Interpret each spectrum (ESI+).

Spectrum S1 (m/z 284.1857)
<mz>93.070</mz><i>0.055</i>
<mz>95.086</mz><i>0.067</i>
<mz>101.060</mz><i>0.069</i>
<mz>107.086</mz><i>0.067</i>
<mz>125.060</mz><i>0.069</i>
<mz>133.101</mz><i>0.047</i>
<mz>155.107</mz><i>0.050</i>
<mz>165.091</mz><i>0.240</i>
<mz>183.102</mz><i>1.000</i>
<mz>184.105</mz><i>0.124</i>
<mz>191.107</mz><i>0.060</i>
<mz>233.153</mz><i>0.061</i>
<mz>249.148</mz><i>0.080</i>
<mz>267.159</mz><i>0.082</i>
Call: Fragments: 267.159 C15H23O4+, 183.102 C10H15O3+, 165.091 C10H13O2+. The ion is C15H26NO4+. Estimated probability 0.93. Retention time: 215 s.

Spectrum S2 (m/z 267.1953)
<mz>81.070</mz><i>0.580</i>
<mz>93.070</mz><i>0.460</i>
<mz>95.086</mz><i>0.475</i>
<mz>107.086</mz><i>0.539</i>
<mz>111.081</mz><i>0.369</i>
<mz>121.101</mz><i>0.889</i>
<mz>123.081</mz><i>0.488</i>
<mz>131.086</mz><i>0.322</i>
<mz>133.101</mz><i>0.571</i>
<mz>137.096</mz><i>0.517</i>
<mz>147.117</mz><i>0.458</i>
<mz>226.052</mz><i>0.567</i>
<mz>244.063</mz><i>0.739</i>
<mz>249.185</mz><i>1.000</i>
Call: The ion is C16H27O3+. Estimated probability 1.00. Retention time: 236 s.

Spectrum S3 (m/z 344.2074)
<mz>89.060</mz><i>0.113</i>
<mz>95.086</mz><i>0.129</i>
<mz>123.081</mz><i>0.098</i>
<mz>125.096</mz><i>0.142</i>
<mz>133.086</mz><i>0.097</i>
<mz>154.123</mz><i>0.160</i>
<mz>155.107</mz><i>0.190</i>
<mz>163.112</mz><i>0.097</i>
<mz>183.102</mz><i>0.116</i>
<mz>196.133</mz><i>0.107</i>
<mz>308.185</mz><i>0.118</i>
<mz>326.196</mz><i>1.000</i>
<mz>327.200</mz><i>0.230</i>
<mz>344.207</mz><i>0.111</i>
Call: Best ion formula, uncertain: C17H30NO6+. Estimated probability 0.81. Retention time: 217 s.

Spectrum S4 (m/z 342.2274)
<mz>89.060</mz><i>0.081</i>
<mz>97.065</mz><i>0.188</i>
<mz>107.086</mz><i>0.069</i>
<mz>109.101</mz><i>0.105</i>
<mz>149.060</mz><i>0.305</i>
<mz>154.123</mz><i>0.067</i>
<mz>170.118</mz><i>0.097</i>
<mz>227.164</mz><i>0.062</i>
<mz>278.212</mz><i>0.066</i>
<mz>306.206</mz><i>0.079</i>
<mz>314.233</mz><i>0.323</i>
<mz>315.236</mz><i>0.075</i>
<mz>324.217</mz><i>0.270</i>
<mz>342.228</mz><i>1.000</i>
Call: Assigned ions: 314.233 C17H32NO4+, 149.060 C9H9O2+. Best ion formula, uncertain: C18H32NO5+. Estimated probability 0.76. Retention time: 233 s.

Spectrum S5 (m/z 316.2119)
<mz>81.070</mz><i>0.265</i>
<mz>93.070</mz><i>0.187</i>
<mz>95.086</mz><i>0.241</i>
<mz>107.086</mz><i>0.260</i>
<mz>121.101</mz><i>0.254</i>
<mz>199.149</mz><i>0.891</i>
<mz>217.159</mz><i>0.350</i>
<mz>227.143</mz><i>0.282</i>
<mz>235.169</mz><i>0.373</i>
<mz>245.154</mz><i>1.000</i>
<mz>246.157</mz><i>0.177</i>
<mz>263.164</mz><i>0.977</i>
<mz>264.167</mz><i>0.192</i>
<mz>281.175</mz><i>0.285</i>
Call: C16H30NO5+; most likely C16H26O5 as [M+NH4]+. No structure assigned. Estimated probability 0.98. Retention time: 238 s.

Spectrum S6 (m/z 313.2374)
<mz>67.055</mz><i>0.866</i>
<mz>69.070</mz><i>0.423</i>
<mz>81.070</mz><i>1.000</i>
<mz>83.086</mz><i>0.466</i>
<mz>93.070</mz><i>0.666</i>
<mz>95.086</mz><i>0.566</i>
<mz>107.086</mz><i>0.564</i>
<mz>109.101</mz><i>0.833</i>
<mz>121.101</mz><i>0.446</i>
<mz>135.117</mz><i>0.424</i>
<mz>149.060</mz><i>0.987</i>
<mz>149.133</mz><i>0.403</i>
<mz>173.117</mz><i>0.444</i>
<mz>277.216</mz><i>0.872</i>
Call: Fragment formulas: 277.216 C18H29O2+, 81.070 C6H9+. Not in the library, but it fragments like FA 18:2;O offset by +15.9949 = +O. So [M+H]+ of C18H32O4. Likely change: an extra oxygen (hydroxylated or oxidized form). The scaffold is a hypothesis. Retention time: 231 s.

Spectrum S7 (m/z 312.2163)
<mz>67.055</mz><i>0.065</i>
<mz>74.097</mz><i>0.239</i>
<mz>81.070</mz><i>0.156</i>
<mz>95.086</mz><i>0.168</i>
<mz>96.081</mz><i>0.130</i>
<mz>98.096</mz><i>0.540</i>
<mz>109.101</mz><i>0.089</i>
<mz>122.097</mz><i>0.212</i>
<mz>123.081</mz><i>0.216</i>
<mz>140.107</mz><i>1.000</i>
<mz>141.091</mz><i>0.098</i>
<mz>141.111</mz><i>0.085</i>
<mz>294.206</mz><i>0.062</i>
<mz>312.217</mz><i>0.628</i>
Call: Formula C17H29NO4 ([M+H]+), rings plus double bonds: 4. No structure assigned. Retention time: 234 s.

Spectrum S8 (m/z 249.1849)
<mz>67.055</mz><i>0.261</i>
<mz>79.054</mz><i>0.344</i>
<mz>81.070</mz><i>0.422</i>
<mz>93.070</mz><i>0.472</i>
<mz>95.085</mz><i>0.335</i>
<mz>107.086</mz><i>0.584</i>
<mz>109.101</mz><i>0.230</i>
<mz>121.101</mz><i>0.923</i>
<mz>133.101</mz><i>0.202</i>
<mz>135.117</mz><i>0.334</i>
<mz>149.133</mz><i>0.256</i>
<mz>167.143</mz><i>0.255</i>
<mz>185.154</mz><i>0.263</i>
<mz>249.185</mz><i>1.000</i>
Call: The ion is C16H25O2+. Estimated probability 1.00. May be an in-source fragment of S2. Retention time: 236 s.

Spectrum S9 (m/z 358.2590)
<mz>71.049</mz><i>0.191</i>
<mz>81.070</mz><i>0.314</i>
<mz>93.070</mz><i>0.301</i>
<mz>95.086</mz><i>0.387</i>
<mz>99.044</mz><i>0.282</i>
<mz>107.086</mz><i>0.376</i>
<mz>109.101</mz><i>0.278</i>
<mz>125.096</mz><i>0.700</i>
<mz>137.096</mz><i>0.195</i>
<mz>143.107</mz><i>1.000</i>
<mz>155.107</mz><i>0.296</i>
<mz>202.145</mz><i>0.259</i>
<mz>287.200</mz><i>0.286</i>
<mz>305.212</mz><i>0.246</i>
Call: Peaks explained: 143.107 C8H15O2+, 125.096 C8H13O+, 107.086 C8H11+, 95.086 C7H11+. The ion is C19H36NO5+. Estimated probability 0.93. Retention time: 243 s.

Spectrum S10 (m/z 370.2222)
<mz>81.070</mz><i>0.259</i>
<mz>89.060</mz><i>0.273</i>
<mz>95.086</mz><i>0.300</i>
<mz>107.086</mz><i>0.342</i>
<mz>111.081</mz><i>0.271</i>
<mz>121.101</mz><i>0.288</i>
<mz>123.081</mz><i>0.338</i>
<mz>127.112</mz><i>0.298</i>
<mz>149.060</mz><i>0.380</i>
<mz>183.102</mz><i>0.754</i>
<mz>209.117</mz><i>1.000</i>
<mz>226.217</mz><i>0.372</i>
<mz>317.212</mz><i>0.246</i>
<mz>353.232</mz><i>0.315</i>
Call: The ion is C19H32NO6+. Estimated probability 0.96. Retention time: 241 s.

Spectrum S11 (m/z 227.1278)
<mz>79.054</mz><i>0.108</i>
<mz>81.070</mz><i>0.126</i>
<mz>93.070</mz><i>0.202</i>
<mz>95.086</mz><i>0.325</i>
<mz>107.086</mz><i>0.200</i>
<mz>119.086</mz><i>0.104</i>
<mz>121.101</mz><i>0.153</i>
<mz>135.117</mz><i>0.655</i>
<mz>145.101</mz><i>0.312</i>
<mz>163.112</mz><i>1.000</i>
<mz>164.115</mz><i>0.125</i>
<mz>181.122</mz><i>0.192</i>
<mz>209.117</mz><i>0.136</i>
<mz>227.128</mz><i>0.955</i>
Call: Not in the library, but it fragments like Dihydroactinidiolide (CC1(C)CCCC2(C)OC(=O)C=C12) offset by +46.0055 = +CH2O2. That gives C12H18O4 ([M+H]+). The link is tentative. Retention time: 214 s.

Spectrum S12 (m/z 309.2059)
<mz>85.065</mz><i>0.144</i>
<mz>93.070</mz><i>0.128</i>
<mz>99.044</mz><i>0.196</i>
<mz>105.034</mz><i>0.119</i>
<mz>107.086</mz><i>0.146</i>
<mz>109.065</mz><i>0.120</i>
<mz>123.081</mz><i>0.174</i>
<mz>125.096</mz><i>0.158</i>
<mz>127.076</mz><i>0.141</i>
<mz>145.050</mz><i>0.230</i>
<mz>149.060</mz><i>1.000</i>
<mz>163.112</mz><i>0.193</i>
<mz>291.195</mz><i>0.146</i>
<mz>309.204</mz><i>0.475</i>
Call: Assigned ions: 163.112 C11H15O+, 149.060 C9H9O2+, 145.050 C6H9O4+, 125.096 C8H13O+, 123.081 C8H11O+, 99.044 C5H7O2+. Best ion formula, uncertain: C18H29O4+. Estimated probability 0.78. Retention time: 222 s.

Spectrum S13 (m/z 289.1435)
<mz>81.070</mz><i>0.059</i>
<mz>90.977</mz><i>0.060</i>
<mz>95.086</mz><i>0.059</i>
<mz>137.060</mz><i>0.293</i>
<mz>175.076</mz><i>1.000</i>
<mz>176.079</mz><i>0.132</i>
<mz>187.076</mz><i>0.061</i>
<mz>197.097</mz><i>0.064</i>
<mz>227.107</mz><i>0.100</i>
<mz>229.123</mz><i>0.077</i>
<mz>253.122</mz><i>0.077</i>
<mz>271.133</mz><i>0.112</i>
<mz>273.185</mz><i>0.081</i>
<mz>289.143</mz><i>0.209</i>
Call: The ion is C17H21O4+. Estimated probability 0.99. Retention time: 239 s.

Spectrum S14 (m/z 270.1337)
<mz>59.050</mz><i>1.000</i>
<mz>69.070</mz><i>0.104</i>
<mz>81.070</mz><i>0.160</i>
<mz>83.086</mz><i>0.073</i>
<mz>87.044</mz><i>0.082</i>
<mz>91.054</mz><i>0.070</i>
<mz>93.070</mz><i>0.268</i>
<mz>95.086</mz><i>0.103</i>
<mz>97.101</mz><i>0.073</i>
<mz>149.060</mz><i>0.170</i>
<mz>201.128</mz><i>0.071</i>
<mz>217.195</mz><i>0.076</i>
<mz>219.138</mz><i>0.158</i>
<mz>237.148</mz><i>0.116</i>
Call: C13H20NO5+; most likely C13H16O5 as [M+NH4]+. No structure assigned. Estimated probability 0.95. Retention time: 244 s.

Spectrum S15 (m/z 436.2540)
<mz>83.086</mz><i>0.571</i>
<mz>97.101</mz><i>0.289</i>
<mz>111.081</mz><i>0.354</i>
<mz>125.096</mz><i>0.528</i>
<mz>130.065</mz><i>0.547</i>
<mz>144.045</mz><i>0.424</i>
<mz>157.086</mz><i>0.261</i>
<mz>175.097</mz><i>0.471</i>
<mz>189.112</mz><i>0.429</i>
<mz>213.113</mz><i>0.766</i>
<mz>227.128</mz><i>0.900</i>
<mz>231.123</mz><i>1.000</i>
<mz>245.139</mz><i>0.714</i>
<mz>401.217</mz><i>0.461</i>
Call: Fragment formulas: 231.123 C11H19O5+, 227.128 C12H19O4+. The ion is C20H38NO9+. Estimated probability 0.99. Retention time: 230 s.

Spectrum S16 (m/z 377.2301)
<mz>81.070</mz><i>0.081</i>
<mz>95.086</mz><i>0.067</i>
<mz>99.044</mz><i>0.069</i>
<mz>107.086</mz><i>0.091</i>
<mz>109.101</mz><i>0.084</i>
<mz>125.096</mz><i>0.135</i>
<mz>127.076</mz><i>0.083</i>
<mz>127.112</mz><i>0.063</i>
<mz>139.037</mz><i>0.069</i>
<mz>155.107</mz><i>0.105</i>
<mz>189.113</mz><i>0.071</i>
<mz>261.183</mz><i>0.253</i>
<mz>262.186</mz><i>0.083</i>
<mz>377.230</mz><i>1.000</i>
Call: Fragment formulas: 261.183 C15H26NaO2+, 155.107 C9H15O2+, 125.096 C8H13O+, 107.086 C8H11+. C20H34NaO5+; most likely C20H34O5 as [M+Na]+. No structure assigned. Estimated probability 0.97. Retention time: 221 s.

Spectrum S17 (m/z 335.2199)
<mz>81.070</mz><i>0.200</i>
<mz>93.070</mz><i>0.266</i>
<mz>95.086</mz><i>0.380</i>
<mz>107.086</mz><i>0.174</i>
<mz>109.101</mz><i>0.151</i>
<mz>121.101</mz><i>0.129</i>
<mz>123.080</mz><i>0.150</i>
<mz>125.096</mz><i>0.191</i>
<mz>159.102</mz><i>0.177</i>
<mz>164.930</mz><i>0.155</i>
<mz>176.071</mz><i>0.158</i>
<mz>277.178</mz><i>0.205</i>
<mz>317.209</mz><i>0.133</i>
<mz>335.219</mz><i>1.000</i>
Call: The ion is C18H32NaO4+. Another ion of the same compound would help confirm this. Estimated probability 0.93. Retention time: 219 s.

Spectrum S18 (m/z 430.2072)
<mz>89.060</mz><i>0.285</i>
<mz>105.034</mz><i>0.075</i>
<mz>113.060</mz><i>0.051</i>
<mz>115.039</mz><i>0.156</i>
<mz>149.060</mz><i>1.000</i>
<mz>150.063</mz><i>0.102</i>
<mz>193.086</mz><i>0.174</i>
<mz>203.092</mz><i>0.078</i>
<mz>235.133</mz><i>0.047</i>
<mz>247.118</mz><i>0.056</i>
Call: C20H32NO9+; most likely C20H28O9 as [M+NH4]+. No structure assigned. Estimated probability 0.97. Retention time: 240 s.
Ranked candidates for C20H28O9 [M+NH4]+: O=C(CCCC(=O)OCCOCCOC(=O)c1ccccc1)OCCOCCO (in silico), p=12% | other, p=88%

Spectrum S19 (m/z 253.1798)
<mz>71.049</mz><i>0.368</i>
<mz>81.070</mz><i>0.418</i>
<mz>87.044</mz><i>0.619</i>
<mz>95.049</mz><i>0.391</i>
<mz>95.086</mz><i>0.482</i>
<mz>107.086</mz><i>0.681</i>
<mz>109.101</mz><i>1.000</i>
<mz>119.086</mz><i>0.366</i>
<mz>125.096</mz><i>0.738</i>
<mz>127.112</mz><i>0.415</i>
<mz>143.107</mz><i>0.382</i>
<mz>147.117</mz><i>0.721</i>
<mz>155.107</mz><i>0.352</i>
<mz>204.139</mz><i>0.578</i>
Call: C15H25O3+; most likely C15H24O3 as [M+H]+. No structure assigned. Estimated probability 0.84. Retention time: 216 s.

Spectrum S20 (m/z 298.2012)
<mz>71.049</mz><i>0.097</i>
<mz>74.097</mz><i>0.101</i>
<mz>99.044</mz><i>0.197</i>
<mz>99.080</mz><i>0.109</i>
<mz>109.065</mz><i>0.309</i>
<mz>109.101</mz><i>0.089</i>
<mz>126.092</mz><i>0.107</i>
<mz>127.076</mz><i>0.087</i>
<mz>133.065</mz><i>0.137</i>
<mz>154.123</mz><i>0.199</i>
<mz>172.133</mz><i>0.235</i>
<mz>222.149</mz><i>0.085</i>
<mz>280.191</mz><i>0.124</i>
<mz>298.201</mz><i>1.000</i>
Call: The ion is C16H28NO4+. Estimated probability 0.99. Retention time: 214 s.

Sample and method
Organism: Homo sapiens
Instrument: Q Exactive
Study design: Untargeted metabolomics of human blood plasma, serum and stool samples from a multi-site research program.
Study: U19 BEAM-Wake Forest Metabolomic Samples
Tags: Serum, Plasma, Fecal
